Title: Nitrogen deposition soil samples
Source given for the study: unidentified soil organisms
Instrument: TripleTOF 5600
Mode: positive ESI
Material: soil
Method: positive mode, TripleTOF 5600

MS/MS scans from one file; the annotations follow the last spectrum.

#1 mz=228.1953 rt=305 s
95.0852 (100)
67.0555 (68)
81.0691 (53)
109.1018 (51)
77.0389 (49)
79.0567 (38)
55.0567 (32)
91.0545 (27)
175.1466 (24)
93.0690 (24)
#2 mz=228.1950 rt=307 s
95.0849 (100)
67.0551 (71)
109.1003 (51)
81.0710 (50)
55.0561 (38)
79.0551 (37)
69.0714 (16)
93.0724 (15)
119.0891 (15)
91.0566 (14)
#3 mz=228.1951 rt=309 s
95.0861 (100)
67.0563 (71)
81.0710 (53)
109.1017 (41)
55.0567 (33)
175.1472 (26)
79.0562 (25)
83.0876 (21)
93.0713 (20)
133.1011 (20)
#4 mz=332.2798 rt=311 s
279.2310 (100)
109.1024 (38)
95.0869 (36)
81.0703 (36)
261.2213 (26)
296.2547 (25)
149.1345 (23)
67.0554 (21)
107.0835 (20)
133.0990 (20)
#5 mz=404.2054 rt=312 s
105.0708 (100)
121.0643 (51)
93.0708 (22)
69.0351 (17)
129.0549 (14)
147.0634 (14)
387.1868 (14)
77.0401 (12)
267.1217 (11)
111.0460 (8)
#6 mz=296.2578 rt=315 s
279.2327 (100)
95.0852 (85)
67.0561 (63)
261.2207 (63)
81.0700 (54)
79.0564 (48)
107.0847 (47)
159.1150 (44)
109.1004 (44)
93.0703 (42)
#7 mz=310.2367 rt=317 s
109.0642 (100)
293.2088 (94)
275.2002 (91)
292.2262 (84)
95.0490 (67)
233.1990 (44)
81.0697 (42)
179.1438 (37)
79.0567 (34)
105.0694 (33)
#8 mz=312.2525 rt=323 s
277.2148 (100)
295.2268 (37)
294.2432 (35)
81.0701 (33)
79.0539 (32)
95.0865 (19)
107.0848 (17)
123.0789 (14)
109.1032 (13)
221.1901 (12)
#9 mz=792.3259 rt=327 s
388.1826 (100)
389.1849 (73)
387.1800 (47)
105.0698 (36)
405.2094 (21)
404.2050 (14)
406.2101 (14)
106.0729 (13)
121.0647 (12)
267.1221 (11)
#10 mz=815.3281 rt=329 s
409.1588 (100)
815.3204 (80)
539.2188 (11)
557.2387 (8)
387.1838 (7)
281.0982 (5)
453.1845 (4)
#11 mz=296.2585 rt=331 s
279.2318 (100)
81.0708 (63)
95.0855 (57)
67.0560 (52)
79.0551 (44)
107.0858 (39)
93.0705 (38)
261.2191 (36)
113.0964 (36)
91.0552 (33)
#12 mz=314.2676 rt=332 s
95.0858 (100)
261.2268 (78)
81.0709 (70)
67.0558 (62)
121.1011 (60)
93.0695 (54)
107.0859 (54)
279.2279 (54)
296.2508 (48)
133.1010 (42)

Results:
1 (228.1953): Ion formula C13H26NO2+; adduct and structure open. Estimated probability 1.00.
Peak assignments: 67.0555: C5H7+ (C8H19NO2 lost) | 77.0389: C6H5+ (C7H21NO2 lost) | 81.0691: C6H9+ (C7H17NO2 lost) | 91.0545: C7H7+ (C6H19NO2 lost) | 93.0690: C7H9+ (C6H17NO2 lost) | 95.0852: C7H11+ (C6H15NO2 lost) | 109.1018: C8H13+ (C5H13NO2 lost)
2 (228.1950): Ion formula C13H26NO2+; adduct and structure open. Estimated probability 1.00.
Peak assignments: 67.0551: C5H7+ (C8H19NO2 lost) | 79.0551: C6H7+ (C7H19NO2 lost) | 81.0710: C6H9+ (C7H17NO2 lost) | 95.0849: C7H11+ (C6H15NO2 lost) | 109.1003: C8H13+ (C5H13NO2 lost)
3 (228.1951): Ion formula C13H26NO2+; adduct and structure open.
Peak assignments: 81.0710: C6H9+ (C7H17NO2 lost) | 93.0713: C7H9+ (C6H17NO2 lost) | 95.0861: C7H11+ (C6H15NO2 lost) | 109.1017: C8H13+ (C5H13NO2 lost) | 133.1011: C10H13+ (C3H13NO2 lost) | 175.1472: C13H19+ (2 H2O + NH3 lost)
4 (332.2798): Ion C18H38NO4+, likely [M+NH4]+ of C18H34O4; structure open. Class: Fatty Acyls.
Peak assignments: 67.0554: C5H7+ | 81.0703: C6H9+ | 95.0869: C7H11+ | 109.1024: C8H13+ | 261.2213: C18H29O+ (H9NO3 lost) | 279.2310: C18H31O2+ (2 H2O + NH3 lost)
5 (404.2054): Ion C22H30NO6+, likely [M+NH4]+ of C22H26O6; structure open. Estimated probability 0.95.
Structure candidates for C22H26O6 [M+NH4]+, most likely first: Cc1ccc(C2OC3COC(c4ccc(C)cc4)OC3C(C(O)CO)O2)cc1, p=0.47 | Cc1ccc(C2OCC(C(O)C(O)C3COC(c4ccc(C)cc4)O3)O2)cc1, p=0.09 | Cc1ccccc1C1OC2COC(c3ccccc3C)OC2C(C(O)CO)O1, p=0.04 | Cc1ccc(C2OCC(C3OC(c4ccc(C)cc4)OC3C(O)CO)O2)cc1, p=0.03 | something else, p=0.37
Peak assignments: 77.0401: C6H5+ | 93.0708: C7H9+ | 105.0708: C8H9+ | 121.0643: C8H9O+ | 129.0549: C6H9O3+ | 267.1217: C14H19O5+ (C8H11NO lost)
6 (296.2578): Ion formula C18H34NO2+; adduct and structure open.
Peak assignments: 81.0700: C6H9+ | 93.0703: C7H9+ | 95.0852: C7H11+ | 107.0847: C8H11+ (C10H23NO2 lost) | 109.1004: C8H13+ (C10H21NO2 lost) | 261.2207: C18H29O+ (H2O + NH3 lost) | 279.2327: C18H31O2+ (NH3 lost)
7 (310.2367): Ion formula C18H32NO3+; adduct and structure open.
Peak assignments: 81.0697: C6H9+ | 95.0490: C6H7O+ | 105.0694: C8H9+ | 109.0642: C7H9O+ | 179.1438: C12H19O+ (C6H13NO2 lost) | 275.2002: C18H27O2+ (H2O + NH3 lost) | 292.2262: C18H30NO2+ (H2O lost)
8 (312.2525): Ion formula C18H34NO3+; adduct and structure open. Estimated probability 1.00.
Peak assignments: 79.0539: C6H7+ | 81.0701: C6H9+ | 95.0865: C7H11+ | 107.0848: C8H11+ | 221.1901: C15H25O+ (C3H9NO2 lost) | 277.2148: C18H29O2+ (H2O + NH3 lost) | 294.2432: C18H32NO2+ (H2O lost) | 295.2268: C18H31O3+ (NH3 lost)
9 (792.3259): No confident match or formula.
10 (815.3281): Not annotated.
11 (296.2585): Ion formula C18H34NO2+; adduct and structure open.
Peak assignments: 79.0551: C6H7+ | 81.0708: C6H9+ | 91.0552: C7H7+ | 93.0705: C7H9+ | 95.0855: C7H11+ | 107.0858: C8H11+ (C10H23NO2 lost) | 113.0964: C7H13O+ (C11H21NO lost) | 279.2318: C18H31O2+ (NH3 lost)
12 (314.2676): Ion formula C18H36NO3+; adduct and structure open. Estimated probability 1.00.
Peak assignments: 81.0709: C6H9+ | 93.0695: C7H9+ | 95.0858: C7H11+ | 107.0859: C8H11+ | 121.1011: C9H13+ (C9H23NO3 lost) | 133.1010: C10H13+ (C8H23NO3 lost)
